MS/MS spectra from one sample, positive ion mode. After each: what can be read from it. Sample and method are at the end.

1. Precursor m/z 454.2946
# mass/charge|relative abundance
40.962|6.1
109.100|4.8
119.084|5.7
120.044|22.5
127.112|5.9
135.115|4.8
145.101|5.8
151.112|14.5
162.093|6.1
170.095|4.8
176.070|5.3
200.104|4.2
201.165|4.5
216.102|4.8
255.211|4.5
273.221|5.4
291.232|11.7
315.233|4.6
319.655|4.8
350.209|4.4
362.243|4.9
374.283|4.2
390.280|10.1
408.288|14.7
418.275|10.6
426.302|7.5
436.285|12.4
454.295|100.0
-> Tentative composition C28H40NO4+. tR 604 s.
Assigned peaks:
454.295 precursor
436.285 C28H38NO3+
418.275 C28H36NO2+
408.288 C27H38NO2+
390.280 C27H36NO+
374.283 C27H36N+
362.243 C22H34O4+•
350.209 C23H28NO2+
315.233 C21H31O2+
291.232 C19H31O2+
273.221 C19H29O+
255.211 C19H27+
216.102 C13H14NO2+
176.070 C10H10NO2+
170.095 C12H12N+
151.112 C10H15O+
145.101 C11H13+
127.112 C8H15O+
120.044 C7H6NO+
119.084 C9H11+

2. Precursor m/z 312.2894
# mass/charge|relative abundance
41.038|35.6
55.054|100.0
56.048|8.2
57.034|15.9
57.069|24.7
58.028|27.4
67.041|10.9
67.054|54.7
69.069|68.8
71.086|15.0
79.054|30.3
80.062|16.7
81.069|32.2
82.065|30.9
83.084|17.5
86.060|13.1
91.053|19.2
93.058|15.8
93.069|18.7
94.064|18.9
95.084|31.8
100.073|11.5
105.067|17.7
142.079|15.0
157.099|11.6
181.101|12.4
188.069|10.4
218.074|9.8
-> Likely formula C19H37NO2 ([M+H]+, ion C19H38NO2+). tR 578 s.
Assigned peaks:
95.084 C7H11+
94.064 C6H8N+
93.069 C7H9+
91.053 C7H7+
86.060 C4H8NO+
82.065 C5H8N+
81.069 C6H9+
79.054 C6H7+
71.086 C5H11+
69.069 C5H9+
67.054 C5H7+
58.028 C2H4NO+
57.069 C4H9+
57.034 C3H5O+
55.054 C4H7+
41.038 C3H5+

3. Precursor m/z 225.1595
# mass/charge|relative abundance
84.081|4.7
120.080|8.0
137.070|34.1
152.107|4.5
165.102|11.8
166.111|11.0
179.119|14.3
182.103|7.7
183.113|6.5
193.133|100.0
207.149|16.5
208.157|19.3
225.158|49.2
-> The ion is C12H21N2O2+. Likely class: Diazines. tR 586 s.
Assigned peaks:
225.158 precursor
208.157 C12H20N2O+•
207.149 C12H19N2O+
193.133 C11H17N2O+
183.113 C9H15N2O2+
165.102 C9H13N2O+
152.107 C9H14NO+
137.070 C7H9N2O+
120.080 C8H10N+
84.081 C5H10N+

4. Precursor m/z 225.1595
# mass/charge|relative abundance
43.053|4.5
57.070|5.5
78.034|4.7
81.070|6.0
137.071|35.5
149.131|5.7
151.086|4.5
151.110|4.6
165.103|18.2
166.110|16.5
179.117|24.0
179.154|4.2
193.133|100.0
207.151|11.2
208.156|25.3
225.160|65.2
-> The ion is C12H21N2O2+. Likely class: Diazines. tR 579 s.
Assigned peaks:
225.160 precursor
208.156 C12H20N2O+•
193.133 C11H17N2O+
179.154 C11H19N2+
179.117 C10H15N2O+
166.110 C9H14N2O+•
165.103 C9H13N2O+
151.086 C8H11N2O+
149.131 C11H17+
137.071 C7H9N2O+
81.070 C6H9+
78.034 C5H4N+
57.070 C4H9+
43.053 C3H7+

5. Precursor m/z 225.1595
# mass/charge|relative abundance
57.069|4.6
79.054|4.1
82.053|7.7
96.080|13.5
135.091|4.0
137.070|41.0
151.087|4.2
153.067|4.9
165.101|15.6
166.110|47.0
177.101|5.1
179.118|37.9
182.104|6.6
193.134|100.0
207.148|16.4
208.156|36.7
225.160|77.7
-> The ion is C12H21N2O2+. Likely class: Diazines. tR 607 s.
Assigned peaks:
225.160 precursor
208.156 C12H20N2O+•
207.148 C12H19N2O+
193.134 C11H17N2O+
179.118 C10H15N2O+
177.101 C10H13N2O+
166.110 C9H14N2O+•
151.087 C8H11N2O+
137.070 C7H9N2O+
135.091 C8H11N2+
96.080 C6H10N+
79.054 C6H7+
57.069 C4H9+

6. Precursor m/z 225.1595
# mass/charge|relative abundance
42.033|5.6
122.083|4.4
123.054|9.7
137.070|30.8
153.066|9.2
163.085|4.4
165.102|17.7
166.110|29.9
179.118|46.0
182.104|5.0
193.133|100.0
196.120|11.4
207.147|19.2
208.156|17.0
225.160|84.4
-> The ion is C12H21N2O2+. Likely class: Diazines. tR 581 s.
Assigned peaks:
225.160 precursor
208.156 C12H20N2O+•
196.120 C10H16N2O2+•
193.133 C11H17N2O+
179.118 C10H15N2O+
166.110 C9H14N2O+•
165.102 C9H13N2O+
153.066 C7H9N2O2+
137.070 C7H9N2O+
42.033 C2H4N+

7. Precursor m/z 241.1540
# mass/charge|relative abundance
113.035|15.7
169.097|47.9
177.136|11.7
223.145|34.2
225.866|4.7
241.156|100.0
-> No annotation. tR 599 s.

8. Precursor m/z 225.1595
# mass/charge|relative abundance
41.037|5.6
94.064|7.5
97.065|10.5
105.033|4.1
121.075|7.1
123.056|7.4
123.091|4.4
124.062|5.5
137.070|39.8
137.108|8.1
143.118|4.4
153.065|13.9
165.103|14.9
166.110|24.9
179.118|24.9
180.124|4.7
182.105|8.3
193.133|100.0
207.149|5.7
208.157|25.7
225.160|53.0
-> The ion is C12H21N2O2+. Likely class: Diazines. tR 600 s.
Assigned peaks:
225.160 precursor
208.157 C12H20N2O+•
207.149 C12H19N2O+
193.133 C11H17N2O+
179.118 C10H15N2O+
166.110 C9H14N2O+•
165.103 C9H13N2O+
153.065 C7H9N2O2+
143.118 C7H15N2O+
137.108 C8H13N2+
137.070 C7H9N2O+
123.091 C7H11N2+
121.075 C7H9N2+
105.033 C7H5O+
97.065 C6H9O+

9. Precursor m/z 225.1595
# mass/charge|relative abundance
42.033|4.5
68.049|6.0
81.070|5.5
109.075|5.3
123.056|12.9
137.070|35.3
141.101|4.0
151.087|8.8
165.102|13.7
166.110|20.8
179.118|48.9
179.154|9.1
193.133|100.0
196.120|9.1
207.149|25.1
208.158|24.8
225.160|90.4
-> The ion is C12H21N2O2+. Likely class: Diazines. tR 593 s.
Assigned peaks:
225.160 precursor
207.149 C12H19N2O+
193.133 C11H17N2O+
179.154 C11H19N2+
179.118 C10H15N2O+
166.110 C9H14N2O+•
165.102 C9H13N2O+
141.101 C7H13N2O+
137.070 C7H9N2O+
123.056 C6H7N2O+
81.070 C6H9+
68.049 C4H6N+
42.033 C2H4N+

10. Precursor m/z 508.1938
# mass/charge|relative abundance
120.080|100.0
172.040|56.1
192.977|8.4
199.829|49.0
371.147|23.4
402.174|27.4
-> Not annotated. tR 592 s.

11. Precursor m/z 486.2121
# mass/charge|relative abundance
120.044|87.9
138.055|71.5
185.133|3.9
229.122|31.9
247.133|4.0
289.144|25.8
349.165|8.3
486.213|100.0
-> No annotation. tR 590 s.

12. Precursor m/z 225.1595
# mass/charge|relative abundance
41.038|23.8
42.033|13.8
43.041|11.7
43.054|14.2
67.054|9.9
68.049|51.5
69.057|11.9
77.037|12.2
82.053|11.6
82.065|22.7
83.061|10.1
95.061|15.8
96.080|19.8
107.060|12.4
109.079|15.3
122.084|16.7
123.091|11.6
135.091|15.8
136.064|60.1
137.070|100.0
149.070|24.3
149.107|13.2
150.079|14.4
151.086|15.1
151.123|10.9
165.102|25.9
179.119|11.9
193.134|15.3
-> The ion is C12H21N2O2+. tR 582 s.
Assigned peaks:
193.134 C11H17N2O+
165.102 C9H13N2O+
151.123 C9H15N2+
151.086 C8H11N2O+
150.079 C8H10N2O+•
149.107 C9H13N2+
137.070 C7H9N2O+
136.064 C7H8N2O+•
135.091 C8H11N2+
123.091 C7H11N2+
122.084 C7H10N2+•
107.060 C6H7N2+
96.080 C6H10N+
95.061 C5H7N2+
82.065 C5H8N+
68.049 C4H6N+
67.054 C5H7+
43.054 C3H7+
42.033 C2H4N+
41.038 C3H5+

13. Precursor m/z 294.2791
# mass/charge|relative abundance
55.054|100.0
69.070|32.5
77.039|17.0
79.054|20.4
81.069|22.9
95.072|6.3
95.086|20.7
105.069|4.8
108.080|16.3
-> The ion is C19H36NO+. tR 576 s.
Assigned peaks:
108.080 C7H10N+
105.069 C8H9+
95.086 C7H11+
81.069 C6H9+
79.054 C6H7+
77.039 C6H5+
69.070 C5H9+
55.054 C4H7+

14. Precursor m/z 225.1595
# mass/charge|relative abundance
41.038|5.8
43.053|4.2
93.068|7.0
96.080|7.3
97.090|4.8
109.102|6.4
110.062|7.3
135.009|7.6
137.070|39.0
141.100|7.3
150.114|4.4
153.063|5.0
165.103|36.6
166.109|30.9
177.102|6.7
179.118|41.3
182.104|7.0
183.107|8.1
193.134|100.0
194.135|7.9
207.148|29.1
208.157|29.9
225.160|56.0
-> The ion is C12H21N2O2+. Likely class: Diazines. tR 578 s.
Assigned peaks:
225.160 precursor
208.157 C12H20N2O+•
207.148 C12H19N2O+
193.134 C11H17N2O+
179.118 C10H15N2O+
177.102 C10H13N2O+
166.109 C9H14N2O+•
165.103 C9H13N2O+
137.070 C7H9N2O+
109.102 C8H13+
96.080 C6H10N+
41.038 C3H5+

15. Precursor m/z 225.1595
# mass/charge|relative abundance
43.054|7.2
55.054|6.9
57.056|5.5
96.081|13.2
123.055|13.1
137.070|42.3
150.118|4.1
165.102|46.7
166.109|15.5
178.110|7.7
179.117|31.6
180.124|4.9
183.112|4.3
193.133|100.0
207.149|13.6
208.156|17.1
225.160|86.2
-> The ion is C12H21N2O2+. Likely class: Diazines. tR 576 s.
Assigned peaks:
225.160 precursor
208.156 C12H20N2O+•
207.149 C12H19N2O+
193.133 C11H17N2O+
183.112 C9H15N2O2+
179.117 C10H15N2O+
166.109 C9H14N2O+•
165.102 C9H13N2O+
137.070 C7H9N2O+
123.055 C6H7N2O+
96.081 C6H10N+
55.054 C4H7+
43.054 C3H7+

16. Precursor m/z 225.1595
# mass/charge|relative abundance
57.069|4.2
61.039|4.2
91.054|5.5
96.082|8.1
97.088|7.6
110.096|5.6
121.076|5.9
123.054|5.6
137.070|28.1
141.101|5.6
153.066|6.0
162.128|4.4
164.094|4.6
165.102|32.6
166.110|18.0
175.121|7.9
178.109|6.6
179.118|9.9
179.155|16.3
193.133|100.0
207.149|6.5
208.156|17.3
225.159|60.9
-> The ion is C12H21N2O2+. Likely class: Diazines. tR 583 s.
Assigned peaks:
225.159 precursor
208.156 C12H20N2O+•
207.149 C12H19N2O+
193.133 C11H17N2O+
179.155 C11H19N2+
179.118 C10H15N2O+
166.110 C9H14N2O+•
165.102 C9H13N2O+
153.066 C7H9N2O2+
141.101 C7H13N2O+
137.070 C7H9N2O+
121.076 C7H9N2+
110.096 C7H12N+
91.054 C7H7+
57.069 C4H9+

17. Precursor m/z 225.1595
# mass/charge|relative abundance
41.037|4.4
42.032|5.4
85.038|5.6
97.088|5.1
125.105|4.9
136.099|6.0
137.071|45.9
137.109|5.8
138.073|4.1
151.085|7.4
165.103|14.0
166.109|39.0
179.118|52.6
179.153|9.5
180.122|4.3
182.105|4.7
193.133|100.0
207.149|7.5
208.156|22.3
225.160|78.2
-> The ion is C12H21N2O2+. Likely class: Diazines. tR 594 s.
Assigned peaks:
225.160 precursor
208.156 C12H20N2O+•
207.149 C12H19N2O+
193.133 C11H17N2O+
179.153 C11H19N2+
179.118 C10H15N2O+
166.109 C9H14N2O+•
165.103 C9H13N2O+
151.085 C8H11N2O+
137.071 C7H9N2O+

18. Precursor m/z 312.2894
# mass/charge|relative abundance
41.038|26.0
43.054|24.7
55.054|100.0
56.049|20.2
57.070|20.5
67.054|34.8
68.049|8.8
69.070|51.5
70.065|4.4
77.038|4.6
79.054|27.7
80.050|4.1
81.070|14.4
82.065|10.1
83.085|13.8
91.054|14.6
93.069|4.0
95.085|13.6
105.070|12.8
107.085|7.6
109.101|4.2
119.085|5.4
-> Likely formula C19H37NO2 ([M+H]+, ion C19H38NO2+). tR 573 s.
Assigned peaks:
119.085 C9H11+
109.101 C8H13+
107.085 C8H11+
105.070 C8H9+
95.085 C7H11+
93.069 C7H9+
91.054 C7H7+
83.085 C6H11+
82.065 C5H8N+
81.070 C6H9+
80.050 C5H6N+
79.054 C6H7+
77.038 C6H5+
70.065 C4H8N+
69.070 C5H9+
68.049 C4H6N+
67.054 C5H7+
57.070 C4H9+
56.049 C3H6N+
55.054 C4H7+
43.054 C3H7+
41.038 C3H5+

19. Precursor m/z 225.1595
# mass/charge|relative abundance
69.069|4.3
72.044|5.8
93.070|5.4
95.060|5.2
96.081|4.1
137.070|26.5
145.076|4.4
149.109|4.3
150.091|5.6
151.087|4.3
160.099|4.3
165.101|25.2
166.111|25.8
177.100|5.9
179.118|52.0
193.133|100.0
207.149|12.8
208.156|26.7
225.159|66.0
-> The ion is C12H21N2O2+. Likely class: Diazines. tR 585 s.
Assigned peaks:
225.159 precursor
208.156 C12H20N2O+•
207.149 C12H19N2O+
193.133 C11H17N2O+
179.118 C10H15N2O+
166.111 C9H14N2O+•
165.101 C9H13N2O+
151.087 C8H11N2O+
150.091 C9H12NO+
145.076 C9H9N2+
137.070 C7H9N2O+
96.081 C6H10N+
95.060 C5H7N2+
93.070 C7H9+
72.044 C3H6NO+
69.069 C5H9+

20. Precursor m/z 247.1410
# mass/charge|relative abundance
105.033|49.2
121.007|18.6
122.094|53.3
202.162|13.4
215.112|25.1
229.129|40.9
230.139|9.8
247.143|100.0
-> The ion is C12H20N2NaO2+. Likely class: Diazines. Another ion of the same compound would help confirm this. tR 584 s.
Assigned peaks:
247.143 precursor
230.139 C12H19N2NaO+•
122.094 C6H13NNa+
105.033 C7H5O+

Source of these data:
Sample origin: Aspergillus section Flavi
MS platform: Agilent Quadrupole Time-of-Flight LC/MS
Preparation in this study: Three-point inoculation on CYA, 7 days at 25 C in the dark; plugs extracted with isopropanol:ethyl acetate (1:3) with 1% formic acid, sonicated, dried, redissolved in methanol; Agilent QTOF LC-MS/MS, positive ESI.
Study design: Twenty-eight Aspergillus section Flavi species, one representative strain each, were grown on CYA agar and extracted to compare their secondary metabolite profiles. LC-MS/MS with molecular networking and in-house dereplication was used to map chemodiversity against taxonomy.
This injection: extract: isopropanol:ethyl acetate (1:3) with 1% formic acid; material: agar culture plugs; medium: Czapek yeast agar (CYA); time: 7 days
Project: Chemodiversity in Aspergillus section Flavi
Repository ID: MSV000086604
